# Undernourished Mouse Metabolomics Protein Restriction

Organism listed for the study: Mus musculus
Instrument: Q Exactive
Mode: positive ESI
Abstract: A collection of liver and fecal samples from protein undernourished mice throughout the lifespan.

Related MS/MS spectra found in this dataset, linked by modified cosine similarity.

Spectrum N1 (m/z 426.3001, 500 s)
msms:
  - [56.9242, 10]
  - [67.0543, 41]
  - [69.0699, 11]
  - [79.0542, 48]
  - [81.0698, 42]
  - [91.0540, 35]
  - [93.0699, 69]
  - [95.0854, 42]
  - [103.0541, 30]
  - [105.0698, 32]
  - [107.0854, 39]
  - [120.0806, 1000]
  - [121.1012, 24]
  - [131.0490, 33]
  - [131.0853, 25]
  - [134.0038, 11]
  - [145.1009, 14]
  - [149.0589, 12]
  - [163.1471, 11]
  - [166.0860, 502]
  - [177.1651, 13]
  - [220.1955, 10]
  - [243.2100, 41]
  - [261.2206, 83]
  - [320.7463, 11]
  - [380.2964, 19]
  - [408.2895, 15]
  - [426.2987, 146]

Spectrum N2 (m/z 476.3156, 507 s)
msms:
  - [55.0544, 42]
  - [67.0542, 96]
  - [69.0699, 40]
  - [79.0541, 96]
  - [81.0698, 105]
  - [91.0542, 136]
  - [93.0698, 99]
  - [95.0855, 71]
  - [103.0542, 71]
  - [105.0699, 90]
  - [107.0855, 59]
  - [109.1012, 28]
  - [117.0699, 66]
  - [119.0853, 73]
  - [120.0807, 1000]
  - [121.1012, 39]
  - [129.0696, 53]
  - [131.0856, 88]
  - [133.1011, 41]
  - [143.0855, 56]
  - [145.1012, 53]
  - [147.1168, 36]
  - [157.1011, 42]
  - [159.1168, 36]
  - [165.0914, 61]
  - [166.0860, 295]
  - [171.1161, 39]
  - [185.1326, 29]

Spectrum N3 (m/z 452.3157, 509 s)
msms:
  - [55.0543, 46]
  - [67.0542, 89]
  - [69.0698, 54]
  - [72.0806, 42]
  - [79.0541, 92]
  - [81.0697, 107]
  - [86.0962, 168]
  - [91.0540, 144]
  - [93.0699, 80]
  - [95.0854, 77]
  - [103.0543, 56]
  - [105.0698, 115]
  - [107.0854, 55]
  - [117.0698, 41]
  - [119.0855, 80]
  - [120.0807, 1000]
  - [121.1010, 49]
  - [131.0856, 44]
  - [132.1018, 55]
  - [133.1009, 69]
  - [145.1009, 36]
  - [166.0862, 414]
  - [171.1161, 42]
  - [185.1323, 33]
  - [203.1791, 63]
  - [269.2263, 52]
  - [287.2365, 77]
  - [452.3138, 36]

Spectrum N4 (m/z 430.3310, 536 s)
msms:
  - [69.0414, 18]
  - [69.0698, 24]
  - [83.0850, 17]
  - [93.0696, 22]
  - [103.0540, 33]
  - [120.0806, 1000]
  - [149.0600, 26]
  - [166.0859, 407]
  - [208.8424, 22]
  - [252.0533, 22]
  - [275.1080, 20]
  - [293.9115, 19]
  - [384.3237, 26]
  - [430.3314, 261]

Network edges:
N1 to N4: +4.0309, +H4
N1 to N2: +50.0156, +C4H2
N3 to N2: +24.0000, +C2

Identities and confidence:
N1: Ion C27H40NO3+, likely [M+H]+ of C27H39NO3; structure open. Likely class: Carboxylic acids and derivatives.
N4: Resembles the [M+H]+ spectrum of FA 19:1 amide of phenylalanine (m/z 444.3472); the precursor differs by -CH2. Ion C27H44NO3+, neutral C27H43NO3. Most simply one CH2 fewer (demethylated form or lower homolog), position undetermined.
N2: C31H41NO3, seen as [M+H]+: FA 22:6 amide of phenylalanine. Class: N-acyl amide.
N3: Ion C29H42NO3+, likely [M+H]+ of C29H41NO3; structure open. Likely class: Carboxylic acids and derivatives.
